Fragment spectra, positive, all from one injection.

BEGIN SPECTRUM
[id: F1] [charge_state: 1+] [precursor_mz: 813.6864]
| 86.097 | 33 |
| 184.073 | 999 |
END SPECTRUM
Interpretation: Ion C47H94N2O6P+, likely [M+H]+ of C47H93N2O6P; structure open. (p = 1.00).
Assigned peaks: m/z 184.073 C5H15NO4P+

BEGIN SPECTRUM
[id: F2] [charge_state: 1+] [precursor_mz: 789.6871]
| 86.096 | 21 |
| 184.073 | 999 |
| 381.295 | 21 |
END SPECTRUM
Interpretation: Lipid: SM 40:0;O2 (C45H93N2O6P, [M+H]+). Sum composition; the individual chains are not resolved.
Assigned peaks: m/z 184.073 C5H15NO4P+

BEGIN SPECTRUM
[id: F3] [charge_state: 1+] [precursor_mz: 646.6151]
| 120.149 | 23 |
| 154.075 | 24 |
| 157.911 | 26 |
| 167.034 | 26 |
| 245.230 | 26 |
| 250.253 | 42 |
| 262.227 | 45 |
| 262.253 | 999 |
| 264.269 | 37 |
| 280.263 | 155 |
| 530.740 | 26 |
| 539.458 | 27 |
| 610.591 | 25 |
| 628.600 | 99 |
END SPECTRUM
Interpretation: Ion C42H80NO3+, likely [M+H]+ of C42H79NO3; structure open. (p = 0.97).
Assigned peaks: m/z 250.253 C17H32N+; m/z 262.253 C18H32N+; m/z 280.263 C18H34NO+

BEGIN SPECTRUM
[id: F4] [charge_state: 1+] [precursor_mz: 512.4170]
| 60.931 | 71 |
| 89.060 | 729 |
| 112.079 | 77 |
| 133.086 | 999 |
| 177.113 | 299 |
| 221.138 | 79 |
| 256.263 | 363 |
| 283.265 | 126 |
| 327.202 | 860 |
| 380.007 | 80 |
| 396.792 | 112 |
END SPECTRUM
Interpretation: Composition C26H58NO8+; not identified further. (p = 0.99).
Assigned peaks: m/z 89.060 C4H9O2+; m/z 133.086 C6H13O3+; m/z 177.113 C8H17O4+; m/z 221.138 C10H21O5+; m/z 256.263 C16H34NO+; m/z 327.202 C14H31O8+

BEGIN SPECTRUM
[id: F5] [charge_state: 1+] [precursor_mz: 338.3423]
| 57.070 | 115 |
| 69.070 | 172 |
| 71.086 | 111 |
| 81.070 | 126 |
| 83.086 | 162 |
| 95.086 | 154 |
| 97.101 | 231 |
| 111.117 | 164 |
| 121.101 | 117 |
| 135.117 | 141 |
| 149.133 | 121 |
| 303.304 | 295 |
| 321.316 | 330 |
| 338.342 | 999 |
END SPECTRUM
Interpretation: FA 22:1 amide, C22H43NO, [M+H]+ (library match).
Assigned peaks: m/z 57.070 C4H9+; m/z 69.070 C5H9+; m/z 71.086 C5H11+; m/z 81.070 C6H9+; m/z 83.086 C6H11+; m/z 95.086 C7H11+; m/z 97.101 C7H13+; m/z 111.117 C8H15+; m/z 121.101 C9H13+; m/z 135.117 C10H15+; m/z 149.133 C11H17+; m/z 303.304 C22H39+ loss of H2O + NH3; m/z 321.316 C22H41O+ loss of NH3; m/z 338.342 precursor

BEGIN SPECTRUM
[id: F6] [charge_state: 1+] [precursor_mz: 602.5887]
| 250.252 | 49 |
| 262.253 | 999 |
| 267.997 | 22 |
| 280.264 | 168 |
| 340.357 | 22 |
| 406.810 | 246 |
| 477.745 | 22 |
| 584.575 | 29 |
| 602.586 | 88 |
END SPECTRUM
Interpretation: Composition C40H76NO2+; not identified further. (p = 1.00).
Assigned peaks: m/z 262.253 C18H32N+; m/z 280.264 C18H34NO+; m/z 602.586 precursor

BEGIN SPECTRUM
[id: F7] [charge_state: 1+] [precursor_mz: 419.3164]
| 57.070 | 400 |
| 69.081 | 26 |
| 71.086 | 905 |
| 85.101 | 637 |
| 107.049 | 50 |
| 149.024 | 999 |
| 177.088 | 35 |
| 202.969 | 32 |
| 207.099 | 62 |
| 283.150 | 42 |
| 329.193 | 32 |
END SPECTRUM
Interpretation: Formula only (level 4): C26H42O4, [M+H]+.
Assigned peaks: m/z 57.070 C4H9+; m/z 71.086 C5H11+; m/z 85.101 C6H13+; m/z 107.049 C7H7O+; m/z 149.024 C8H5O3+

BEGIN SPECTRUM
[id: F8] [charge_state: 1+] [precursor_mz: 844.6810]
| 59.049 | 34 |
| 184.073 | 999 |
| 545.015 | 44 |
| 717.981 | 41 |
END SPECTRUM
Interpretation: Ion C48H95NO8P+, likely [M+H]+ of C48H94NO8P; structure open. Class: Glycerophospholipids. (p = 0.93).
Assigned peaks: m/z 184.073 C5H15NO4P+

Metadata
Source: Homo sapiens
MS platform: Thermo Q Exactive Orbitrap
Strain: LNCaP AI
Extract: butanol-methanol (1:1)
Method: positive polarity, reversed-phase C18
Material: LNCaP AI cells
Run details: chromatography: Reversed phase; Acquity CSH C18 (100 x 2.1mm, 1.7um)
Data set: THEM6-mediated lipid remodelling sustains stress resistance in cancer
